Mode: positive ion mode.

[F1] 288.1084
288.109 <14%> (precursor); 270.098 <42%> (C12H16NO6+ (H2O lost)); 252.088 <24%> (C12H14NO5+ (2 H2O lost)); 234.077 <32%> (C12H12NO4+ (3 H2O lost)); 216.064 <15%> (C12H10NO3+ (H8O4 lost)); 166.050 <62%> (C8H8NO3+ (C4H10O4 lost)); 162.055 <45%> (C9H8NO2+ (C3H10O5 lost)); 154.049 <26%> (C7H8NO3+ (C5H10O4 lost)); 153.041 <23%>; 148.039 <100%> (C8H6NO2+ (C4H12O5 lost)); 137.046 <60%> (C4H9O5+ (C8H9NO2 lost)); 136.038 <42%> (C7H6NO2+ (C5H12O5 lost)); 135.033 <14%>; 120.045 <20%> (C7H6NO+ (C5H12O6 lost))
-> C12H18NO7+; most likely C12H17NO7 as [M+H]+. No structure assigned. Confidence 0.99. RT = 19 s

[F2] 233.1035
233.103 <100%> (precursor); 216.077 <12%> (C11H10N3O2+ (NH3 lost)); 191.082 <7%> (C10H11N2O2+ (CH2N2 lost)); 188.083 <3%> (C10H10N3O+ (CH3NO lost)); 174.057 <12%>; 164.070 <3%> (C9H10NO2+ (C2H3N3 lost)); 149.075 <3%>; 147.079 <6%>; 147.044 <11%> (C9H7O2+ (C2H6N4 lost)); 146.070 <14%> (C8H8N3+ (C3H5NO2 lost)); 124.047 <4%>; 123.065 <20%> (C5H7N4+ (C6H6O2 lost)); 123.044 <66%> (C7H7O2+ (C4H6N4 lost)); 111.067 <5%> (C4H7N4+ (C7H6O2 lost))
-> C11H13N4O2+; most likely C11H12N4O2 as [M+H]+. No structure assigned. Confidence 0.99. RT = 24 s.
Possible structures for C11H12N4O2 [M+H]+ (probability): 5-[(2,4-diaminopyrimidin-5-yl)methyl]benzene-1,3-diol, Nc1ncc(Cc2cc(O)cc(O)c2)c(N)n1 (46%); 4-[(2,4-diaminopyrimidin-5-yl)methyl]benzene-1,2-diol, Nc1ncc(Cc2ccc(O)c(O)c2)c(N)n1 (9%); not listed (45%)

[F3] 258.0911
258.094 <3%> (precursor); 197.129 <3%>; 156.011 <86%> (C6H6NO2S+ (C4H10N2O lost)); 110.060 <7%> (C6H8NO+ (C4H8N2O2S lost)); 109.048 <8%>; 108.045 <100%> (C6H6NO+ (C4H10N2O2S lost)); 103.087 <23%> (C4H11N2O+ (C6H5NO2S lost)); 96.045 <3%>; 92.050 <37%> (C6H6N+ (C4H10N2O3S lost)); 86.097 <6%> (C5H12N+ (C5H4N2O3S lost)); 84.046 <7%>; 65.039 <3%>
-> C10H16N3O3S+; most likely C10H15N3O3S as [M+H]+. No structure assigned. Confidence 0.95. RT = 37 s

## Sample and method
Organism: Homo sapiens
Acquired on: impact
Study design: Fecal samples from patients with Crohn's disease or ulcerative colitis who underwent surgery (ileocolonic resection or colectomy) were profiled by untargeted LC-MS/MS. The design allows comparison of the two inflammatory bowel disease groups.
Treatment: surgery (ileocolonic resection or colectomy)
Material: feces
Clinical group: Crohn's disease
Project: SEED Grants - IBD Fecal
MassIVE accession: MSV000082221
